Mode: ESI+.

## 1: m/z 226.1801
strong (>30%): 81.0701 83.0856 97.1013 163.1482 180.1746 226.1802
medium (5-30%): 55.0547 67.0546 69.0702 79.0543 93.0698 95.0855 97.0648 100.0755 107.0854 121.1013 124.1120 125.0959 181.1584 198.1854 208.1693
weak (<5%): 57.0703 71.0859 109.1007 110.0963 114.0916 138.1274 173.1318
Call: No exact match. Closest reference: FA 13:1;O2 ([M+H-H2O]+ 227.1642), shifted by -0.9840 (+HN -O). (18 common, 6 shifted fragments) That gives C13H24NO2+. Reads as O replaced by NH (such as acid to amide). The link is tentative. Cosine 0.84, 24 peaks. RT 4.3 min.
Assigned peaks: 55.0547 C4H7+; 57.0703 C4H9+; 67.0546 C5H7+; 69.0702 C5H9+; 71.0859 C5H11+; 79.0543 C6H7+; 81.0701 C6H9+; 83.0856 C6H11+; 93.0698 C7H9+; 95.0855 C7H11+; 97.0648 C6H9O+; 97.1013 C7H13+; 100.0755 C5H10NO+; 107.0854 C8H11+; 109.1007 C8H13+; 110.0963 C7H12N+; 114.0916 C6H12NO+; 121.1013 C9H13+; 124.1120 C8H14N+; 125.0959 C8H13O+; 138.1274 C9H16N+ loss of C4H8O2; 163.1482 C12H19+ loss of CH5NO2; 180.1746 C12H22N+ loss of CH2O2; 181.1584 C12H21O+ loss of CH3NO; 226.1802 C13H24NO2+ (precursor)

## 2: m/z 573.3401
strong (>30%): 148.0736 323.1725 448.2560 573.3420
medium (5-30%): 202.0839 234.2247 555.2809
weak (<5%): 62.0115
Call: No confident match or formula. RT 4.3 min.

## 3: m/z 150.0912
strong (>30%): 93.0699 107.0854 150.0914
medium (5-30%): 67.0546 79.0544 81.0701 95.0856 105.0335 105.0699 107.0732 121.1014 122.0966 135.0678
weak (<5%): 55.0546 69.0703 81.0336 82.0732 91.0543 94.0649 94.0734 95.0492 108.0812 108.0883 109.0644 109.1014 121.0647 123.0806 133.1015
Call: Composition C9H12NO+; not identified further. RT 4.4 min.
Assigned peaks: 55.0546 C4H7+ loss of C5H5NO; 67.0546 C5H7+ loss of C4H5NO; 69.0703 C5H9+ loss of C4H3NO; 79.0544 C6H7+ loss of C3H5NO; 81.0336 C5H5O+ loss of C4H7N; 81.0701 C6H9+ loss of C3H3NO; 91.0543 C7H7+ loss of C2H5NO; 93.0699 C7H9+ loss of C2H3NO; 94.0649 C6H8N+ loss of C3H4O; 95.0492 C6H7O+ loss of C3H5N; 95.0856 C7H11+ loss of C2HNO; 105.0335 C7H5O+ loss of C2H7N; 105.0699 C8H9+ loss of CH3NO; 107.0732 C7H9N+•; 107.0854 C8H11+ loss of HNCO; 108.0812 C7H10N+ loss of C2H2O; 121.0647 C8H9O+ loss of CH3N; 122.0966 C8H12N+ loss of CO; 123.0806 C8H11O+ loss of HCN; 135.0678 C8H9NO+•; 150.0914 C9H12NO+ (precursor)

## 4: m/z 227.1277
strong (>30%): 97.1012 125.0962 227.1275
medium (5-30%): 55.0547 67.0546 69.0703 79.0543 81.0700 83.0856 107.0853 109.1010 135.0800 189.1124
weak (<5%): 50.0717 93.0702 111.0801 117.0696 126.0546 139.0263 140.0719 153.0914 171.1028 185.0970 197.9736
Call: Composition C12H19O4+; not identified further. RT 4.4 min.
Assigned peaks: 55.0547 C4H7+; 67.0546 C5H7+; 69.0703 C5H9+; 79.0543 C6H7+; 81.0700 C6H9+; 83.0856 C6H11+; 93.0702 C7H9+; 97.1012 C7H13+; 107.0853 C8H11+; 109.1010 C8H13+; 111.0801 C7H11O+; 117.0696 C9H9+; 125.0962 C8H13O+; 135.0800 C9H11O+ loss of C3H8O3; 153.0914 C9H13O2+ loss of C3H6O2; 189.1124 C9H17O4+ loss of C3H2; 227.1275 C12H19O4+ (precursor)

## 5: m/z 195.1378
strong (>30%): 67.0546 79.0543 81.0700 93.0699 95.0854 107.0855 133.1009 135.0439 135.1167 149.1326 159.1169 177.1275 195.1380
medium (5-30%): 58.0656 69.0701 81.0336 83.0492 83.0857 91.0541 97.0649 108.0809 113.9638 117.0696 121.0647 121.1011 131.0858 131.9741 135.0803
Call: Composition C12H19O2+; not identified further. RT 4.4 min.
Assigned peaks: 67.0546 C5H7+; 69.0701 C5H9+; 79.0543 C6H7+; 81.0336 C5H5O+; 81.0700 C6H9+; 83.0492 C5H7O+; 83.0857 C6H11+; 91.0541 C7H7+; 93.0699 C7H9+; 95.0854 C7H11+; 97.0649 C6H9O+ loss of C6H10O; 107.0855 C8H11+ loss of C4H8O2; 117.0696 C9H9+ loss of C3H10O2; 121.0647 C8H9O+ loss of C4H10O; 121.1011 C9H13+ loss of C3H6O2; 131.0858 C10H11+ loss of C2H8O2; 133.1009 C10H13+ loss of C2H6O2; 135.0803 C9H11O+ loss of C3H8O; 135.1167 C10H15+ loss of C2H4O2; 149.1326 C11H17+ loss of CH2O2; 159.1169 C12H15+ loss of 2 H2O; 177.1275 C12H17O+ loss of H2O; 195.1380 C12H19O2+ (precursor)

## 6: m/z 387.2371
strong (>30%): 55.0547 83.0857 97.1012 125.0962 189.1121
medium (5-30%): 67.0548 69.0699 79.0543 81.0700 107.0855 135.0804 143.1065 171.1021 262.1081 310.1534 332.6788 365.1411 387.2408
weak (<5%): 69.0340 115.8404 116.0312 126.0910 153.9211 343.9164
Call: Composition C20H35O7+; not identified further. RT 4.4 min.
Assigned peaks: 55.0547 C4H7+; 67.0548 C5H7+; 69.0340 C4H5O+; 69.0699 C5H9+; 79.0543 C6H7+; 81.0700 C6H9+; 83.0857 C6H11+; 97.1012 C7H13+; 107.0855 C8H11+; 125.0962 C8H13O+; 135.0804 C9H11O+; 143.1065 C8H15O2+; 171.1021 C9H15O3+; 189.1121 C9H17O4+; 387.2408 C20H35O7+ (precursor)

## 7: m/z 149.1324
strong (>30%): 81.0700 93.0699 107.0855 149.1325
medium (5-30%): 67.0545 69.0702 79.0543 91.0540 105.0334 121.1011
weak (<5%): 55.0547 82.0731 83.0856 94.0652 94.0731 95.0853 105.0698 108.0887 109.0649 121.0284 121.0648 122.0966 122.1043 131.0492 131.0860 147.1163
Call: Composition C11H17+; not identified further. RT 4.4 min.
Assigned peaks: 55.0547 C4H7+ loss of C7H10; 67.0545 C5H7+ loss of C6H10; 69.0702 C5H9+ loss of C6H8; 79.0543 C6H7+ loss of C5H10; 81.0700 C6H9+ loss of C5H8; 83.0856 C6H11+ loss of C5H6; 91.0540 C7H7+ loss of C4H10; 93.0699 C7H9+ loss of C4H8; 95.0853 C7H11+ loss of C4H6; 105.0698 C8H9+ loss of C3H8; 107.0855 C8H11+ loss of C3H6; 121.1011 C9H13+ loss of C2H4; 149.1325 C11H17+ (precursor)

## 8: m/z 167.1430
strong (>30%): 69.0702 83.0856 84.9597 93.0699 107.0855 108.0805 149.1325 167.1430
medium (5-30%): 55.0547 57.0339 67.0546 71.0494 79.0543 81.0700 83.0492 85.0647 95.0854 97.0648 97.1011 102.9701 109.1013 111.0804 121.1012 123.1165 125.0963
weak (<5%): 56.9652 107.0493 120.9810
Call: Composition C11H19O+; not identified further. RT 4.4 min.
Assigned peaks: 55.0547 C4H7+; 57.0339 C3H5O+; 67.0546 C5H7+; 69.0702 C5H9+ loss of C6H10O; 71.0494 C4H7O+ loss of C7H12; 79.0543 C6H7+ loss of C5H12O; 81.0700 C6H9+ loss of C5H10O; 83.0492 C5H7O+ loss of C6H12; 83.0856 C6H11+ loss of C5H8O; 85.0647 C5H9O+ loss of C6H10; 93.0699 C7H9+ loss of C4H10O; 95.0854 C7H11+ loss of C4H8O; 97.0648 C6H9O+ loss of C5H10; 97.1011 C7H13+ loss of C4H6O; 107.0855 C8H11+ loss of C3H8O; 109.1013 C8H13+ loss of C3H6O; 111.0804 C7H11O+ loss of C4H8; 121.1012 C9H13+ loss of C2H6O; 123.1165 C9H15+ loss of C2H4O; 125.0963 C8H13O+ loss of C3H6; 149.1325 C11H17+ loss of H2O; 167.1430 C11H19O+ (precursor)

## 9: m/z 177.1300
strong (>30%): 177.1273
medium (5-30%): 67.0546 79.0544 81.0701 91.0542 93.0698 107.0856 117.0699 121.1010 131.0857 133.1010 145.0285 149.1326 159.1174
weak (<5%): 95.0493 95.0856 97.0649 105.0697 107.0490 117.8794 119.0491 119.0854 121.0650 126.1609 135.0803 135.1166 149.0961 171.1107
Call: Composition C12H17O+; not identified further. RT 4.4 min.
Assigned peaks: 67.0546 C5H7+; 79.0544 C6H7+ loss of C6H10O; 81.0701 C6H9+ loss of C6H8O; 91.0542 C7H7+ loss of C5H10O; 93.0698 C7H9+ loss of C5H8O; 95.0493 C6H7O+ loss of C6H10; 95.0856 C7H11+ loss of C5H6O; 97.0649 C6H9O+ loss of C6H8; 105.0697 C8H9+ loss of C4H8O; 107.0490 C7H7O+ loss of C5H10; 107.0856 C8H11+ loss of C4H6O; 117.0699 C9H9+ loss of C3H8O; 119.0491 C8H7O+ loss of C4H10; 119.0854 C9H11+ loss of C3H6O; 121.0650 C8H9O+ loss of C4H8; 121.1010 C9H13+ loss of C3H4O; 131.0857 C10H11+ loss of C2H6O; 133.1010 C10H13+ loss of C2H4O; 135.0803 C9H11O+ loss of C3H6; 135.1166 C10H15+ loss of C2H2O; 149.0961 C10H13O+ loss of C2H4; 149.1326 C11H17+ loss of CO; 159.1174 C12H15+ loss of H2O; 177.1273 C12H17O+ (precursor)

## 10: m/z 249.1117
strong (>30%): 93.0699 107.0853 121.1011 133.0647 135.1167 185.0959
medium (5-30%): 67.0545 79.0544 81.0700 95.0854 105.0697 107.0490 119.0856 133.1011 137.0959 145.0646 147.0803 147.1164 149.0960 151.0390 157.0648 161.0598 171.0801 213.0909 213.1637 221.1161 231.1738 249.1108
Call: Composition C14H17O4+; not identified further. RT 4.4 min.
Assigned peaks: 67.0545 C5H7+; 79.0544 C6H7+; 81.0700 C6H9+; 93.0699 C7H9+; 95.0854 C7H11+; 105.0697 C8H9+; 107.0490 C7H7O+; 107.0853 C8H11+; 119.0856 C9H11+; 121.1011 C9H13+; 133.0647 C9H9O+; 133.1011 C10H13+; 135.1167 C10H15+; 137.0959 C9H13O+; 145.0646 C10H9O+; 147.0803 C10H11O+; 147.1164 C11H15+; 149.0960 C10H13O+; 151.0390 C8H7O3+ loss of C6H10O; 157.0648 C11H9O+ loss of C3H8O3; 161.0598 C10H9O2+ loss of C4H8O2; 171.0801 C12H11O+ loss of C2H6O3; 185.0959 C13H13O+ loss of CH2O2 + H2O; 213.0909 C14H13O2+ loss of 2 H2O; 249.1108 C14H17O4+ (precursor)

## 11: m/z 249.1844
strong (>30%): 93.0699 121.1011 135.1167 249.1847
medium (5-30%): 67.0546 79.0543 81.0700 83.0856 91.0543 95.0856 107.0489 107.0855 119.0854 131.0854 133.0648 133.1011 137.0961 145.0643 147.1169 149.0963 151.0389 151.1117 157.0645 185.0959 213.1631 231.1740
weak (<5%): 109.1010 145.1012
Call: Composition C16H25O2+; not identified further. RT 4.4 min.
Assigned peaks: 67.0546 C5H7+; 79.0543 C6H7+; 81.0700 C6H9+; 83.0856 C6H11+; 91.0543 C7H7+; 93.0699 C7H9+; 95.0856 C7H11+; 107.0489 C7H7O+; 107.0855 C8H11+; 109.1010 C8H13+; 119.0854 C9H11+; 121.1011 C9H13+; 131.0854 C10H11+; 133.0648 C9H9O+; 133.1011 C10H13+; 135.1167 C10H15+; 137.0961 C9H13O+; 145.1012 C11H13+; 147.1169 C11H15+; 149.0963 C10H13O+; 151.1117 C10H15O+ loss of C6H10O; 213.1631 C16H21+ loss of 2 H2O; 231.1740 C16H23O+ loss of H2O; 249.1847 C16H25O2+ (precursor)

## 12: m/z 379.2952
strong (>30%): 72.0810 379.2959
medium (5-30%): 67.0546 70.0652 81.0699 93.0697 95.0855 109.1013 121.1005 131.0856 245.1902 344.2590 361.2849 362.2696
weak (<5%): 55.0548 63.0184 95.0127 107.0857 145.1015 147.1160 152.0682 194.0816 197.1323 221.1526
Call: C22H39N2O3+; most likely C22H38N2O3 as [M+H]+. No structure assigned. RT 4.5 min.
Assigned peaks: 55.0548 C4H7+; 67.0546 C5H7+; 70.0652 C4H8N+; 72.0810 C4H10N+; 81.0699 C6H9+; 93.0697 C7H9+; 95.0127 C5H3O2+; 95.0855 C7H11+; 107.0857 C8H11+; 109.1013 C8H13+; 121.1005 C9H13+; 131.0856 C10H11+; 145.1015 C11H13+; 147.1160 C11H15+; 194.0816 C10H12NO3+; 197.1323 C15H17+; 221.1526 C14H21O2+; 245.1902 C17H25O+; 344.2590 C22H34NO2+ loss of H2O + NH3; 361.2849 C22H37N2O2+ loss of H2O; 362.2696 C22H36NO3+ loss of NH3; 379.2959 C22H39N2O3+ (precursor)

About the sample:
Organism: Homo sapiens
Acquired on: Q Exactive
Sample: extract: ethanol-water (9:1); treatment: sleep restriction/sleep loss; material: stool; time: visit 2; method: C18 reverse phase, positive mode, Q Exactive
Study: ONR Primary - Stool
